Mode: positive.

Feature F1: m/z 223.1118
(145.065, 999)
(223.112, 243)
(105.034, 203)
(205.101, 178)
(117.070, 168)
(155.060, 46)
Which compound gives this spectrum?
Likely formula C16H14O ([M+H]+, ion C16H15O+). Estimated probability 0.95. RT 11.3 min.
Annotated peaks: m/z 223.112 precursor; m/z 205.101 C16H13+ (H2O lost); m/z 145.065 C10H9O+ (C6H6 lost); m/z 117.070 C9H9+ (C7H6O lost); m/z 105.034 C7H5O+ (C9H10 lost)
Chance of each structure for C16H14O [M+H]+: 4-phenyl-3,4-dihydro-2H-naphthalen-1-one, O=C1CCC(c2ccccc2)c2ccccc21 (9%); Dypnone, CC(=CC(=O)c1ccccc1)c1ccccc1 (7%); not listed (84%)

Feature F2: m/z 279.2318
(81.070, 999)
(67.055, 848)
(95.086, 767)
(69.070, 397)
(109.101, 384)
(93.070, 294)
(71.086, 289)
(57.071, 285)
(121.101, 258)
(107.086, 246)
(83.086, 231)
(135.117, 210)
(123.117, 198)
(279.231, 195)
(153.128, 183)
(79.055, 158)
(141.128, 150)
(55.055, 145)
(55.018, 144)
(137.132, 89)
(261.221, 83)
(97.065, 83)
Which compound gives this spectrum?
Ion formula C18H31O2+; adduct and structure open. Estimated probability 1.00. RT 11.6 min.
Annotated peaks: m/z 279.231 precursor; m/z 261.221 C18H29O+ (H2O lost); m/z 153.128 C10H17O+ (C8H14O lost); m/z 141.128 C9H17O+ (C9H14O lost); m/z 137.132 C10H17+ (C8H14O2 lost); m/z 135.117 C10H15+ (C8H16O2 lost); m/z 123.117 C9H15+ (C9H16O2 lost); m/z 121.101 C9H13+ (C9H18O2 lost); m/z 109.101 C8H13+ (C10H18O2 lost); m/z 107.086 C8H11+ (C10H20O2 lost); m/z 97.065 C6H9O+ (C12H22O lost); m/z 95.086 C7H11+ (C11H20O2 lost); m/z 93.070 C7H9+ (C11H22O2 lost); m/z 83.086 C6H11+ (C12H20O2 lost); m/z 81.070 C6H9+ (C12H22O2 lost); m/z 79.055 C6H7+; m/z 71.086 C5H11+; m/z 69.070 C5H9+; m/z 67.055 C5H7+; m/z 57.071 C4H9+; m/z 55.055 C4H7+; m/z 55.018 C3H3O+

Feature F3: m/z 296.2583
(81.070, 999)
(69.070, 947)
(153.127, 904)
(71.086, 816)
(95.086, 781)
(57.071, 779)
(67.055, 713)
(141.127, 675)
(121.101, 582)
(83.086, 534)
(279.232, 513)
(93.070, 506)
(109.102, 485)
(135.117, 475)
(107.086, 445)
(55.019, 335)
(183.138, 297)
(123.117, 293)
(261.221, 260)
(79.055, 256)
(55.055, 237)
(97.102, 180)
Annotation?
Ion formula C18H34NO2+; adduct and structure open. Estimated probability 1.00. RT 11.6 min.
Annotated peaks: m/z 261.221 C18H29O+ (H2O + NH3 lost); m/z 183.138 C11H19O2+ (C7H15N lost); m/z 153.127 C10H17O+ (C8H17NO lost); m/z 141.127 C9H17O+ (C9H17NO lost); m/z 135.117 C10H15+ (C8H19NO2 lost); m/z 123.117 C9H15+ (C9H19NO2 lost); m/z 121.101 C9H13+ (C9H21NO2 lost); m/z 109.102 C8H13+ (C10H21NO2 lost); m/z 107.086 C8H11+ (C10H23NO2 lost); m/z 97.102 C7H13+ (C11H21NO2 lost); m/z 95.086 C7H11+; m/z 93.070 C7H9+; m/z 83.086 C6H11+; m/z 81.070 C6H9+; m/z 79.055 C6H7+; m/z 71.086 C5H11+; m/z 69.070 C5H9+; m/z 67.055 C5H7+; m/z 57.071 C4H9+; m/z 55.055 C4H7+; m/z 55.019 C3H3O+

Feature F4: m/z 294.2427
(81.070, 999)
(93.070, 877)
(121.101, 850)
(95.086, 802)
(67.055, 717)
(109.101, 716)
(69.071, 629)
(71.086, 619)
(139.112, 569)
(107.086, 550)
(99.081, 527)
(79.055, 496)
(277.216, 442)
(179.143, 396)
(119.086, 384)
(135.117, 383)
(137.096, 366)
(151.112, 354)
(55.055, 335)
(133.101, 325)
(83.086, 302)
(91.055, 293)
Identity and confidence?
Ion formula C18H32NO2+; adduct and structure open. Estimated probability 0.97. RT 11.3 min.
Annotated peaks: m/z 277.216 C18H29O2+ (NH3 lost); m/z 179.143 C12H19O+ (C6H13NO lost); m/z 151.112 C10H15O+ (C8H17NO lost); m/z 139.112 C9H15O+ (C9H17NO lost); m/z 137.096 C9H13O+ (C9H19NO lost); m/z 135.117 C10H15+ (C8H17NO2 lost); m/z 133.101 C10H13+ (C8H19NO2 lost); m/z 121.101 C9H13+ (C9H19NO2 lost); m/z 119.086 C9H11+ (C9H21NO2 lost); m/z 109.101 C8H13+ (C10H19NO2 lost); m/z 107.086 C8H11+ (C10H21NO2 lost); m/z 99.081 C6H11O+ (C12H21NO lost); m/z 95.086 C7H11+ (C11H21NO2 lost); m/z 93.070 C7H9+; m/z 91.055 C7H7+; m/z 83.086 C6H11+; m/z 81.070 C6H9+; m/z 79.055 C6H7+; m/z 71.086 C5H11+; m/z 69.071 C5H9+; m/z 67.055 C5H7+; m/z 55.055 C4H7+

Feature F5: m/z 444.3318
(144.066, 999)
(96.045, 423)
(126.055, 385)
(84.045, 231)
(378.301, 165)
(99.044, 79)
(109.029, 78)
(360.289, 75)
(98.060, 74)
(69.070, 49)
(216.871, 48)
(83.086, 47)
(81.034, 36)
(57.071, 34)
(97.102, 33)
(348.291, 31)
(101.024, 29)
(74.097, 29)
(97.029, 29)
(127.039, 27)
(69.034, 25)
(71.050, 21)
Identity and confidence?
Likely formula C24H45NO6 ([M+H]+, ion C24H46NO6+). Estimated probability 0.75. RT 11.5 min.
Annotated peaks: m/z 378.301 C23H40NO3+ (CH6O3 lost); m/z 144.066 C6H10NO3+; m/z 126.055 C6H8NO2+; m/z 109.029 C6H5O2+; m/z 99.044 C5H7O2+; m/z 98.060 C5H8NO+; m/z 96.045 C5H6NO+; m/z 84.045 C4H6NO+; m/z 83.086 C6H11+; m/z 69.070 C5H9+

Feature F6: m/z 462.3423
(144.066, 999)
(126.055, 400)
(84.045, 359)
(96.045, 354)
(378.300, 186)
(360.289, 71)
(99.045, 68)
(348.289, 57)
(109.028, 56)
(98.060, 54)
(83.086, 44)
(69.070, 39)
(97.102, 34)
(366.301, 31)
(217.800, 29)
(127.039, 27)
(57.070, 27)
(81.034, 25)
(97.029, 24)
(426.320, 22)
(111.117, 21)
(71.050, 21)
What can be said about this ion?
Likely formula C24H47NO7 ([M+H]+, ion C24H48NO7+). Estimated probability 0.98. RT 11.5 min.
Annotated peaks: m/z 144.066 C6H10NO3+; m/z 126.055 C6H8NO2+; m/z 109.028 C6H5O2+; m/z 99.045 C5H7O2+; m/z 98.060 C5H8NO+; m/z 96.045 C5H6NO+; m/z 84.045 C4H6NO+; m/z 83.086 C6H11+

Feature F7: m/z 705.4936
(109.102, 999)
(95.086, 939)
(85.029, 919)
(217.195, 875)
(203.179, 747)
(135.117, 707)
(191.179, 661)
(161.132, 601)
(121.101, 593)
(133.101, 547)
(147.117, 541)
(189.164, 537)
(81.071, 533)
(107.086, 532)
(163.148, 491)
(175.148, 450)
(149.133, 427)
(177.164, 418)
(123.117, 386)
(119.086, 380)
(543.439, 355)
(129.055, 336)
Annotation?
Tentative composition C41H69O9+. Estimated probability 0.55. RT 11.6 min.
Annotated peaks: m/z 217.195 C16H25+; m/z 203.179 C15H23+; m/z 191.179 C14H23+; m/z 189.164 C14H21+; m/z 177.164 C13H21+; m/z 175.148 C13H19+; m/z 163.148 C12H19+; m/z 161.132 C12H17+; m/z 149.133 C11H17+; m/z 147.117 C11H15+; m/z 135.117 C10H15+; m/z 133.101 C10H13+; m/z 129.055 C6H9O3+; m/z 123.117 C9H15+; m/z 121.101 C9H13+; m/z 119.086 C9H11+; m/z 109.102 C8H13+; m/z 107.086 C8H11+; m/z 95.086 C7H11+; m/z 85.029 C4H5O2+; m/z 81.071 C6H9+

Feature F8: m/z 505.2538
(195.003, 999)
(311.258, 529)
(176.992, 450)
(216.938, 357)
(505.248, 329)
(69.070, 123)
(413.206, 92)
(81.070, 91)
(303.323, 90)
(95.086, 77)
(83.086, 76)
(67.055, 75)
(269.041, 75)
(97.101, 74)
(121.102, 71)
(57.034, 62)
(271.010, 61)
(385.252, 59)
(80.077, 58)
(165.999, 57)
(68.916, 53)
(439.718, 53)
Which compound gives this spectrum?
[M+Na]+ of LPG 16:1, C22H43O9P. This ion alone may not settle the call. Estimated probability 0.92. RT 11.3 min.
Annotated peaks: m/z 385.252 C21H38O4P+ (CH5NaO5 lost); m/z 311.258 C19H35O3+ (C3H8NaO6P lost); m/z 269.041 C6H15NaO8P+; m/z 195.003 C3H9NaO6P+; m/z 176.992 C3H7NaO5P+; m/z 121.102 C9H13+; m/z 97.101 C7H13+; m/z 95.086 C7H11+; m/z 83.086 C6H11+; m/z 81.070 C6H9+; m/z 69.070 C5H9+; m/z 67.055 C5H7+; m/z 57.034 C3H5O+

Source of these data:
Source: Synechococcus sp. PCC 7502
Instrument: Q Exactive HF
Material: cell pellet
Method: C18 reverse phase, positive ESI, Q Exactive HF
Extract: methanol-water (4:1)
Study: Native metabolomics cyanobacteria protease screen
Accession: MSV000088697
